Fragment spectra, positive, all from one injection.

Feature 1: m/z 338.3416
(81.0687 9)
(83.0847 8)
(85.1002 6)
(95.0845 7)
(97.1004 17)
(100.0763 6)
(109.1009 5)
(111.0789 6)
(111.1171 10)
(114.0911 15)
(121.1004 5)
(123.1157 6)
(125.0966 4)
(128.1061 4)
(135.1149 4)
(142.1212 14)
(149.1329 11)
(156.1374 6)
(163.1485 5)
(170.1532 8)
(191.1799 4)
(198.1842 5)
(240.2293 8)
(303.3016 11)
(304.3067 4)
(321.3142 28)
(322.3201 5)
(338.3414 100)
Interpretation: Ion C22H44NO+, likely [M+H]+ of C22H43NO; structure open. Likely class: Fatty Acyls. Observed at 466 s.
Fragment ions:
- 81.0687 C6H9+
- 83.0847 C6H11+
- 85.1002 C6H13+
- 95.0845 C7H11+
- 97.1004 C7H13+
- 100.0763 C5H10NO+
- 109.1009 C8H13+
- 111.0789 C7H11O+
- 111.1171 C8H15+
- 114.0911 C6H12NO+
- 121.1004 C9H13+
- 123.1157 C9H15+
- 125.0966 C8H13O+
- 128.1061 C7H14NO+
- 142.1212 C8H16NO+
- 149.1329 C11H17+
- 156.1374 C9H18NO+
- 163.1485 C12H19+
- 170.1532 C10H20NO+
- 198.1842 C12H24NO+
- 303.3016 C22H39+
- 321.3142 C22H41O+
- 338.3414 precursor

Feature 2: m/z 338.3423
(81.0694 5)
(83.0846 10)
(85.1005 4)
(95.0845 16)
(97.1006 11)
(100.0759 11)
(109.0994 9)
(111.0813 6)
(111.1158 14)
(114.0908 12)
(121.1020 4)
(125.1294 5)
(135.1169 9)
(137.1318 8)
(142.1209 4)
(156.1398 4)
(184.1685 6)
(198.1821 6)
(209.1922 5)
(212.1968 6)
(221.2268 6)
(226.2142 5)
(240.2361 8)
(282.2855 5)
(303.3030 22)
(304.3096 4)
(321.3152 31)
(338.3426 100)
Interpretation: Ion C22H44NO+, likely [M+H]+ of C22H43NO; structure open. Likely class: Fatty Acyls. Observed at 466 s.
Fragment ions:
- 81.0694 C6H9+
- 83.0846 C6H11+
- 85.1005 C6H13+
- 95.0845 C7H11+
- 97.1006 C7H13+
- 100.0759 C5H10NO+
- 111.0813 C7H11O+
- 111.1158 C8H15+
- 114.0908 C6H12NO+
- 121.1020 C9H13+
- 135.1169 C10H15+
- 137.1318 C10H17+
- 184.1685 C11H22NO+
- 221.2268 C16H29+
- 226.2142 C14H28NO+
- 303.3030 C22H39+
- 321.3152 C22H41O+
- 338.3426 precursor

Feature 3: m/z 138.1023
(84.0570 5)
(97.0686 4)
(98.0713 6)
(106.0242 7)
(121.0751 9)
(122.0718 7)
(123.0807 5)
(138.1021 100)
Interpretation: Ion C7H12N3+, likely [M+H]+ of C7H11N3; structure open. Observed at 601 s.
Fragment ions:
- 98.0713 C4H8N3+
- 121.0751 C7H9N2+
- 122.0718 C6H8N3+
- 138.1021 precursor
Structure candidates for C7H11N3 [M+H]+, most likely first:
- 2,4,6-triaminotoluene, Cc1c(N)cc(N)cc1N (0.22)
- 3-methyl-4-propan-2-ylidene-1H-pyrazol-5-imine, CC1=NNC(=N)C1=C(C)C (0.03)
- 5,6-dimethylpyridine-3,4-diamine, Cc1ncc(N)c(N)c1C (0.03)
- none of these (0.72)

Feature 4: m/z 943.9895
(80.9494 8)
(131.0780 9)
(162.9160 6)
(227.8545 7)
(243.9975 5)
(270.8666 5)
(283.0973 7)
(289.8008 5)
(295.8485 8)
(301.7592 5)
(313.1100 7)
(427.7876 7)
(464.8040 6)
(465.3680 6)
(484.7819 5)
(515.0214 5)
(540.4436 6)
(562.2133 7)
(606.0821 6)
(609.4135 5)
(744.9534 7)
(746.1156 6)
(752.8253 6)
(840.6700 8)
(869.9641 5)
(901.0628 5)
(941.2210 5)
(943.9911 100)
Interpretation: Unknown. Observed at 221 s.

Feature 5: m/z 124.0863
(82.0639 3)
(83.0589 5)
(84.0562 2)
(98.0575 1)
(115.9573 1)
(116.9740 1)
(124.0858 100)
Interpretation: The ion is C6H10N3+. Observed at 569 s.
Fragment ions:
- 82.0639 C5H8N+
- 83.0589 C4H7N2+
- 84.0562 C3H6N3+
- 124.0858 precursor

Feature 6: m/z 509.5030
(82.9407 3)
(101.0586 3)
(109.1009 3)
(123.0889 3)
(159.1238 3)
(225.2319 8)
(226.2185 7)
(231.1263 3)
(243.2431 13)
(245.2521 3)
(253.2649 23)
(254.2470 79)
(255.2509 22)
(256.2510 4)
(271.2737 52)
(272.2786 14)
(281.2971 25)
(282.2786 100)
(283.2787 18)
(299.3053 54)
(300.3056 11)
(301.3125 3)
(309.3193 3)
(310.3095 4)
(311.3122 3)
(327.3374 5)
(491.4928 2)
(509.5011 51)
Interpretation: Ion C32H65N2O2+, likely [M+H]+ of C32H64N2O2; structure open. Likely class: Fatty Acyls. Observed at 559 s.
Fragment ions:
- 225.2319 C14H29N2+
- 243.2431 C14H31N2O+
- 253.2649 C16H33N2+
- 254.2470 C16H32NO+
- 271.2737 C16H35N2O+
- 282.2786 C18H36NO+
- 299.3053 C18H39N2O+
- 327.3374 C20H43N2O+
- 509.5011 precursor
Structure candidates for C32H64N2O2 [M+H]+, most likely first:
- N-[2-(tetradecanoylamino)ethyl]hexadecanamide, CCCCCCCCCCCCCCCC(=O)NCCNC(=O)CCCCCCCCCCCCC (0.50)
- none of these (0.50)

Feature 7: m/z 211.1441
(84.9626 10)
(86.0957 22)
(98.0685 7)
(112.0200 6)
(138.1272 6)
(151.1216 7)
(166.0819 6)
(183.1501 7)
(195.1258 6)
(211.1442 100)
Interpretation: Ion C11H19N2O2+, likely [M+H]+ of C11H18N2O2; structure open. Observed at 105 s.
Fragment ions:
- 86.0957 C5H12N+
- 138.1272 C9H16N+
- 151.1216 C9H15N2+
- 183.1501 C10H19N2O+
- 195.1258 C11H17NO2+•
- 211.1442 precursor
Structure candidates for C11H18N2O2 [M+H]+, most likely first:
- Cyclo(proline-leucine), CC(C)CC1NC(=O)C2CCCN2C1=O (0.26)
- none of these (0.74)

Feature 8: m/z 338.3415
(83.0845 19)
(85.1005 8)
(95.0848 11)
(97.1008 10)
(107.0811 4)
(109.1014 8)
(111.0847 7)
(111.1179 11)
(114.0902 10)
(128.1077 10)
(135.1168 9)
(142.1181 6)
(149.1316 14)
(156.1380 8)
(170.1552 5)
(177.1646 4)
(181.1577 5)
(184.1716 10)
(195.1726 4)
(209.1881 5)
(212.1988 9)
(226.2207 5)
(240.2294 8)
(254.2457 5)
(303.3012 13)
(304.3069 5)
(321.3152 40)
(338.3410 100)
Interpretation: Ion C22H44NO+, likely [M+H]+ of C22H43NO; structure open. Likely class: Fatty Acyls. Observed at 467 s.
Fragment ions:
- 83.0845 C6H11+
- 85.1005 C6H13+
- 95.0848 C7H11+
- 97.1008 C7H13+
- 109.1014 C8H13+
- 114.0902 C6H12NO+
- 128.1077 C7H14NO+
- 135.1168 C10H15+
- 149.1316 C11H17+
- 156.1380 C9H18NO+
- 177.1646 C13H21+
- 181.1577 C12H21O+
- 195.1726 C13H23O+
- 209.1881 C14H25O+
- 212.1988 C13H26NO+
- 254.2457 C16H32NO+
- 321.3152 C22H41O+
- 338.3410 precursor

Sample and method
Organism listed for the study: Homo sapiens
Acquired on: maXis
Sample metadata: medium: reinforced clostridial medium; extract: SPE, 100% methanol elution; strain: Haemophilus sp. F0397; material: culture supernatant; setting: aerobic; method: C18 reverse phase, positive ESI, maXis Impact HD
Title: HMP cultures full set
Keywords: bacteria, cultures, gut
